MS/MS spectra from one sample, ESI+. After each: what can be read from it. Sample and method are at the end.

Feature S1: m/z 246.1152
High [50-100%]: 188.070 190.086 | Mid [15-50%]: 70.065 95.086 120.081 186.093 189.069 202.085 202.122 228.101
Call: Ion formula C14H16NO3+; adduct and structure open. Confidence 0.98. Elutes at 1422 s.
Peaks:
  70.065 C4H8N+
  95.086 C7H11+
  120.081 C8H10N+
  186.093 C12H12NO+
  188.070 C11H10NO2+
  190.086 C11H12NO2+
  202.085 C12H12NO2+
  202.122 C13H16NO+
  228.101 C14H14NO2+

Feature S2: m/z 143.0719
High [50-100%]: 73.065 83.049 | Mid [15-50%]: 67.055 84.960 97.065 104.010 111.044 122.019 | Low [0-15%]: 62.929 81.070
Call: Ion formula C7H11O3+; adduct and structure open. Confidence 1.00. Elutes at 1435 s.
Chance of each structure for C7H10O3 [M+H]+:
  4-methoxy-5,5-dimethylfuran-2-one, COC1=CC(=O)OC1(C)C, p=0.23
  5-methoxy-3,5-dimethylfuran-2-one, COC1(C)C=C(C)C(=O)O1, p=0.03
  5-methoxy-4,5-dimethylfuran-2-one, COC1(C)OC(=O)C=C1C, p=0.03
  something else, p=0.71
Peaks:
  67.055 C5H7+
  73.065 C4H9O+
  81.070 C6H9+
  83.049 C5H7O+
  97.065 C6H9O+
  111.044 C6H7O2+

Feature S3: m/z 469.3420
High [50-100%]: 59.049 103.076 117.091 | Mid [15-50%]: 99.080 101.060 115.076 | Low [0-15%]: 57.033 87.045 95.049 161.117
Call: Likely formula C23H48O9 ([M+H]+, ion C23H49O9+). Likely class: Organooxygen compounds. Confidence 0.97. Elutes at 1445 s.
Peaks:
  57.033 C3H5O+
  59.049 C3H7O+
  87.045 C4H7O2+
  95.049 C6H7O+
  99.080 C6H11O+
  101.060 C5H9O2+
  103.076 C5H11O2+
  115.076 C6H11O2+
  117.091 C6H13O2+
  161.117 C8H17O3+

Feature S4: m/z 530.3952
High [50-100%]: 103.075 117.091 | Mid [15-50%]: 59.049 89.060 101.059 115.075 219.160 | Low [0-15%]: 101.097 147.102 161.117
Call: Likely formula C25H52O10 ([M+NH4]+, ion C25H56NO10+). Likely class: Organooxygen compounds. Confidence 0.92. Elutes at 1446 s.
Chance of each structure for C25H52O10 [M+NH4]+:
  CC(CO)OCC(C)OCC(C)OCC(C)OCC(C)OCC(C)OCC(C)OCCOCCO (in silico), p=0.13
  something else, p=0.87
Peaks:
  59.049 C3H7O+
  89.060 C4H9O2+
  101.059 C5H9O2+
  101.097 C6H13O+
  103.075 C5H11O2+
  115.075 C6H11O2+
  117.091 C6H13O2+
  147.102 C7H15O3+
  161.117 C8H17O3+
  219.160 C11H23O4+

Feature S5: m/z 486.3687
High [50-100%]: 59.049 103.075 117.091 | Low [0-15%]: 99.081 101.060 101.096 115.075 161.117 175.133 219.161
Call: Likely formula C23H48O9 ([M+NH4]+, ion C23H52NO9+). Likely class: Organooxygen compounds. Confidence 0.93. Elutes at 1450 s.
Chance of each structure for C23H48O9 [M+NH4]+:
  CC(O)COC(C)COC(C)COC(C)COC(C)COC(C)COC(C)COCCO (in silico), p=0.09
  CC(CO)OCC(C)OCC(C)OCC(C)OCC(C)OCC(C)OCC(C)OCCO (in silico), p=0.03
  something else, p=0.88
Peaks:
  59.049 C3H7O+
  99.081 C6H11O+
  101.060 C5H9O2+
  101.096 C6H13O+
  103.075 C5H11O2+
  115.075 C6H11O2+
  117.091 C6H13O2+
  161.117 C8H17O3+
  175.133 C9H19O3+
  219.161 C11H23O4+

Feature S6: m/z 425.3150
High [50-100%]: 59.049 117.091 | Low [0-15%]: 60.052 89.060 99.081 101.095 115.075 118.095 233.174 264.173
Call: Formula C21H44O8, ion [M+H]+. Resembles PPG (7) (CC(O)COC(C)COC(C)COC(C)COC(C)COC(C)COC(C)CO) but not peak for peak; possibly an isomer. (Organic oxygen compounds / Organooxygen compounds). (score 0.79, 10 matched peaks). Elutes at 1455 s.
Peaks:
  59.049 C3H7O+
  89.060 C4H9O2+
  99.081 C6H11O+
  115.075 C6H11O2+
  117.091 C6H13O2+
  233.174 C12H25O4+

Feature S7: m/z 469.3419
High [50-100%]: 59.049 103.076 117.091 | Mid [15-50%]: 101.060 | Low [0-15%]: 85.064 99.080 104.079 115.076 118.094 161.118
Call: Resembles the [M+H]+ spectrum of PPG (8) (CC(O)COC(C)COC(C)COC(C)COC(C)COC(C)COC(C)COC(C)CO, m/z 483.3528); the precursor differs by -CH2. So [M+H]+ of C23H48O9. Treat the relationship as a lead only. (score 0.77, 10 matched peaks). Elutes at 1466 s.
Peaks:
  59.049 C3H7O+
  85.064 C5H9O+
  99.080 C6H11O+
  101.060 C5H9O2+
  103.076 C5H11O2+
  115.076 C6H11O2+
  117.091 C6H13O2+
  161.118 C8H17O3+

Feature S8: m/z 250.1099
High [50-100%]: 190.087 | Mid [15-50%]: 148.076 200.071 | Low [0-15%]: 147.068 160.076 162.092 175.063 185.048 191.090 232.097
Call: Likely formula C13H15NO4 ([M+H]+, ion C13H16NO4+). Likely class: Indoles and derivatives. Confidence 0.99. Elutes at 1467 s.
Chance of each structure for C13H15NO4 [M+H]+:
  COC(=O)C(O)Cc1c[nH]c2ccc(OC)cc12 (in silico), p=0.09
  methyl 2-hydroxy-3-(4-methoxy-1H-indol-3-yl)propanoate, COC(=O)C(O)Cc1c[nH]c2cccc(OC)c12, p=0.08
  something else, p=0.83
Peaks:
  148.076 C9H10NO+
  160.076 C10H10NO+
  162.092 C10H12NO+
  190.087 C11H12NO2+
  200.071 C12H10NO2+
  232.097 C13H14NO3+

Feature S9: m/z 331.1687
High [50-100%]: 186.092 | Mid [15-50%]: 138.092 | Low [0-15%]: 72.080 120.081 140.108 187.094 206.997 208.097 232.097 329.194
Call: Ion formula C18H23N2O4+; adduct and structure open. Likely class: Carboxylic acids and derivatives. Confidence 1.00. Elutes at 1472 s.
Peaks:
  72.080 C4H10N+
  138.092 C8H12NO+
  140.108 C8H14NO+
  186.092 C12H12NO+
  208.097 C11H14NO3+
  232.097 C13H14NO3+

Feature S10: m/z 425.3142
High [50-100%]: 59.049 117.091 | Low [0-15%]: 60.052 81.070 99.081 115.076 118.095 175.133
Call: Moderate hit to PPG (7), CC(O)COC(C)COC(C)COC(C)COC(C)COC(C)COC(C)CO; C21H44O8 as [M+H]+. The formula is firmer than the structure. Compound class: Organooxygen compounds. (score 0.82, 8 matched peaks). Elutes at 1477 s.
Peaks:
  59.049 C3H7O+
  99.081 C6H11O+
  115.076 C6H11O2+
  117.091 C6H13O2+
  175.133 C9H19O3+

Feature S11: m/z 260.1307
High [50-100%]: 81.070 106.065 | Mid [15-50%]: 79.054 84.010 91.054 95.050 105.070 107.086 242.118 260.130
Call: Ion formula C15H18NO3+; adduct and structure open. Confidence 1.00. Elutes at 1480 s.
Peaks:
  79.054 C6H7+
  81.070 C6H9+
  91.054 C7H7+
  95.050 C6H7O+
  105.070 C8H9+
  106.065 C7H8N+
  107.086 C8H11+
  242.118 C15H16NO2+
  260.130 precursor

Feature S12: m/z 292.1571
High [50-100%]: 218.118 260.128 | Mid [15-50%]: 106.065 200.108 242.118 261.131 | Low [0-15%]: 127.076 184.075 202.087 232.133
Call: Likely formula C16H21NO4 ([M+H]+, ion C16H22NO4+). Confidence 0.95. Elutes at 1481 s.
Peaks:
  106.065 C7H8N+
  127.076 C7H11O2+
  200.108 C13H14NO+
  202.087 C12H12NO2+
  218.118 C13H16NO2+
  232.133 C14H18NO2+
  242.118 C15H16NO2+
  260.128 C15H18NO3+

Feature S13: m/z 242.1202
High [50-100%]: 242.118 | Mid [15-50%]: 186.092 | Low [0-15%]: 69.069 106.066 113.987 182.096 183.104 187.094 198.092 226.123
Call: Ion formula C15H16NO2+; adduct and structure open. Confidence 0.96. Elutes at 1491 s.
Peaks:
  69.069 C5H9+
  106.066 C7H8N+
  182.096 C13H12N+
  183.104 C13H13N+•
  186.092 C12H12NO+
  198.092 C13H12NO+
  242.118 precursor

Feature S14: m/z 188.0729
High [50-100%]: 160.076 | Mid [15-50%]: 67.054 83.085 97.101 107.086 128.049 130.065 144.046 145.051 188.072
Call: Ion formula C11H10NO2+; adduct and structure open. Confidence 0.96. Elutes at 1516 s.
Peaks:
  67.054 C5H7+
  128.049 C9H6N+
  130.065 C9H8N+
  145.051 C9H7NO+•
  160.076 C10H10NO+
  188.072 precursor

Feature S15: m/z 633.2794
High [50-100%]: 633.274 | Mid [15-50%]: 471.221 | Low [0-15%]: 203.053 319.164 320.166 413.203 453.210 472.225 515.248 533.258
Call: Likely formula C27H46O15 ([M+Na]+, ion C27H46NaO15+). Confidence 0.97. Elutes at 1537 s.
Peaks:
  203.053 C6H12NaO6+
  413.203 C17H33O11+
  453.210 C21H34NaO9+
  471.221 C21H36NaO10+
  633.274 precursor

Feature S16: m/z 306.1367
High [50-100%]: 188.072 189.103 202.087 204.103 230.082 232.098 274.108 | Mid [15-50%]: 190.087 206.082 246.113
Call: Likely formula C16H19NO5 ([M+H]+, ion C16H20NO5+). Confidence 0.71. Elutes at 1545 s.
Peaks:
  188.072 C11H10NO2+
  190.087 C11H12NO2+
  202.087 C12H12NO2+
  204.103 C12H14NO2+
  206.082 C11H12NO3+
  230.082 C13H12NO3+
  232.098 C13H14NO3+
  246.113 C14H16NO3+
  274.108 C15H16NO4+

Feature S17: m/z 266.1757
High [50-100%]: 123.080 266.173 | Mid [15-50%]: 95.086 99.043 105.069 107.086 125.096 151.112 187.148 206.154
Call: Likely formula C13H25NO3 ([M+Na]+, ion C13H25NNaO3+). Likely class: Fatty Acyls. Another ion of the same compound would help confirm this. Confidence 0.93. Elutes at 1548 s.
Peaks:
  95.086 C7H11+
  99.043 C5H7O2+
  105.069 C8H9+
  107.086 C8H11+
  123.080 C8H11O+
  125.096 C8H13O+
  151.112 C10H15O+
  206.154 C13H20NO+
  266.173 precursor

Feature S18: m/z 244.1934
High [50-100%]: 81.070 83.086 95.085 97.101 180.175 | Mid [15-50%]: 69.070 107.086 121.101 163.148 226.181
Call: Likely formula C13H25NO3 ([M+H]+, ion C13H26NO3+). Likely class: Fatty Acyls. Confidence 0.98. Elutes at 1550 s.
Chance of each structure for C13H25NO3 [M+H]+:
  13-amino-13-oxotridecanoic acid, NC(=O)CCCCCCCCCCCC(=O)O (in silico), p=0.14
  something else, p=0.86
Peaks:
  69.070 C5H9+
  81.070 C6H9+
  83.086 C6H11+
  95.085 C7H11+
  97.101 C7H13+
  107.086 C8H11+
  121.101 C9H13+
  163.148 C12H19+
  180.175 C12H22N+
  226.181 C13H24NO2+

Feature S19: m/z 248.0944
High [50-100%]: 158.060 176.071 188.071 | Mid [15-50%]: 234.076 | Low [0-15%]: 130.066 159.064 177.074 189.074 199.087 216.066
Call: Likely formula C13H13NO4 ([M+H]+, ion C13H14NO4+). Confidence 0.90. Elutes at 1571 s.
Peaks:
  158.060 C10H8NO+
  176.071 C10H10NO2+
  188.071 C11H10NO2+
  216.066 C12H10NO3+
  234.076 C12H12NO4+

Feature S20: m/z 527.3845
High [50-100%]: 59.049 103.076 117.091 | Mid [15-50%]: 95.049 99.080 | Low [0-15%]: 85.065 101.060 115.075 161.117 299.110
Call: Likely formula C26H54O10 ([M+H]+, ion C26H55O10+). Likely class: Organooxygen compounds. Confidence 0.94. Elutes at 1574 s.
Peaks:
  59.049 C3H7O+
  85.065 C5H9O+
  95.049 C6H7O+
  99.080 C6H11O+
  101.060 C5H9O2+
  103.076 C5H11O2+
  115.075 C6H11O2+
  117.091 C6H13O2+
  161.117 C8H17O3+

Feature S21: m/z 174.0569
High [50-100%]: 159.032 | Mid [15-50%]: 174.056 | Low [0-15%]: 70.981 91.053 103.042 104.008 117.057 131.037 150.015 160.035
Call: Likely formula C10H7NO2 ([M+H]+, ion C10H8NO2+). Confidence 0.92. Elutes at 1590 s.
Peaks:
  91.053 C7H7+
  117.057 C8H7N+•
  159.032 C9H5NO2+•
  174.056 precursor

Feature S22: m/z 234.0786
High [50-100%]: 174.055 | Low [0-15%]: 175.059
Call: Likely formula C12H11NO4 ([M+H]+, ion C12H12NO4+). Confidence 0.73. Elutes at 1593 s.
Chance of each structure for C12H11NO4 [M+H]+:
  2-(1,3-dioxoisoindol-2-yl)ethyl acetate, CC(=O)OCCN1C(=O)c2ccccc2C1=O, p=0.11
  something else, p=0.89
Peaks:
  174.055 C10H8NO2+

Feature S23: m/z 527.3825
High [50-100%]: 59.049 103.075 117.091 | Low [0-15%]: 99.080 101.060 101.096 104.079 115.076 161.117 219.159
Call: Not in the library, but it fragments like PPG (8) (CC(O)COC(C)COC(C)COC(C)COC(C)COC(C)COC(C)COC(C)CO) offset by +44.0262 = +C2H4O. That gives C26H54O10 ([M+H]+). Treat the relationship as a lead only. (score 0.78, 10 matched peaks). Elutes at 1600 s.
Peaks:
  59.049 C3H7O+
  99.080 C6H11O+
  101.060 C5H9O2+
  101.096 C6H13O+
  103.075 C5H11O2+
  115.076 C6H11O2+
  117.091 C6H13O2+
  161.117 C8H17O3+
  219.159 C11H23O4+

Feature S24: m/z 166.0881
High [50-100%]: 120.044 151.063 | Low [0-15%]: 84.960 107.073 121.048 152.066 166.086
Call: Likely formula C9H11NO2 ([M+H]+, ion C9H12NO2+). Likely class: Benzene and substituted derivatives. Confidence 0.96. Elutes at 1610 s.
Chance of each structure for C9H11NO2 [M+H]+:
  methyl 4-(methylamino)benzoate, CNc1ccc(C(=O)OC)cc1, p=0.48
  4-(Dimethylamino)benzoic acid, CN(C)c1ccc(C(=O)O)cc1, p=0.08
  something else, p=0.44
Peaks:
  120.044 C7H6NO+
  151.063 C8H9NO2+•
  166.086 precursor

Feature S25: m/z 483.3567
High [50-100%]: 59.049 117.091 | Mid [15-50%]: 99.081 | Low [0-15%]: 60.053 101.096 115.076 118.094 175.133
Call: Level 2: PPG (8) | C24H50O9 | [M+H]+ | CC(O)COC(C)COC(C)COC(C)COC(C)COC(C)COC(C)COC(C)CO. Compound class: Organooxygen compounds. Elutes at 1616 s.
Peaks:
  59.049 C3H7O+
  99.081 C6H11O+
  101.096 C6H13O+
  115.076 C6H11O2+
  117.091 C6H13O2+
  175.133 C9H19O3+

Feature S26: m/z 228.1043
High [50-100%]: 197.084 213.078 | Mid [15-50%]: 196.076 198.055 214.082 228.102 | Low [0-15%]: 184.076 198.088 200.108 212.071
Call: Ion formula C14H14NO2+; adduct and structure open. Confidence 1.00. Elutes at 1622 s.
Peaks:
  184.076 C12H10NO+
  196.076 C13H10NO+
  197.084 C13H11NO+•
  198.055 C12H8NO2+
  212.071 C13H10NO2+
  213.078 C13H11NO2+•
  228.102 precursor

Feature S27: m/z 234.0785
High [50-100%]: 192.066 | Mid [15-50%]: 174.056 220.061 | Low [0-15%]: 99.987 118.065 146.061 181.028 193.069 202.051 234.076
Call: Likely formula C12H11NO4 ([M+H]+, ion C12H12NO4+). Confidence 0.90. Elutes at 1636 s.
Peaks:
  146.061 C9H8NO+
  174.056 C10H8NO2+
  192.066 C10H10NO3+
  202.051 C11H8NO3+
  220.061 C11H10NO4+
  234.076 precursor

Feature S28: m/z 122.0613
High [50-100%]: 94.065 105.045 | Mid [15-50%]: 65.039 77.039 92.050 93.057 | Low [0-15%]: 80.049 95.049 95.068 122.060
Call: Likely formula C7H7NO ([M+H]+, ion C7H8NO+). Confidence 0.96. Elutes at 1644 s.
Chance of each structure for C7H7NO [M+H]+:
  4-Aminobenzaldehyde, Nc1ccc(C=O)cc1, p=0.26
  Formanilide, O=CNc1ccccc1, p=0.09
  3-aminobenzaldehyde, Nc1cccc(C=O)c1, p=0.05
  something else, p=0.60
Peaks:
  65.039 C5H5+
  77.039 C6H5+
  80.049 C5H6N+
  92.050 C6H6N+
  93.057 C6H7N+•
  94.065 C6H8N+
  95.049 C6H7O+
  122.060 precursor

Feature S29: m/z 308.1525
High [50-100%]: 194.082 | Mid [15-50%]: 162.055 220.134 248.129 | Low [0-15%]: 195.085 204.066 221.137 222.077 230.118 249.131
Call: Likely formula C16H21NO5 ([M+H]+, ion C16H22NO5+). Confidence 0.94. Elutes at 1657 s.
Peaks:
  162.055 C9H8NO2+
  194.082 C10H12NO3+
  204.066 C11H10NO3+
  220.134 C13H18NO2+
  222.077 C11H12NO4+
  230.118 C14H16NO2+
  248.129 C14H18NO3+

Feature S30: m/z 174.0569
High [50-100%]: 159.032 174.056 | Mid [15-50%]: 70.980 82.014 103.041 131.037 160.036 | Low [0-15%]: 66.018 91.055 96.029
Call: Ion formula C10H8NO2+; adduct and structure open. Confidence 0.98. Elutes at 1661 s.
Peaks:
  91.055 C7H7+
  103.041 C7H5N+•
  131.037 C8H5NO+•
  159.032 C9H5NO2+•
  174.056 precursor

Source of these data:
Sample origin: Nocardia
Mass spectrometer: maXis
Preparation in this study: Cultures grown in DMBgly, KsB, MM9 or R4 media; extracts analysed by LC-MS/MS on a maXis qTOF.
Medium: MM9
Strain: IFM0406
Project: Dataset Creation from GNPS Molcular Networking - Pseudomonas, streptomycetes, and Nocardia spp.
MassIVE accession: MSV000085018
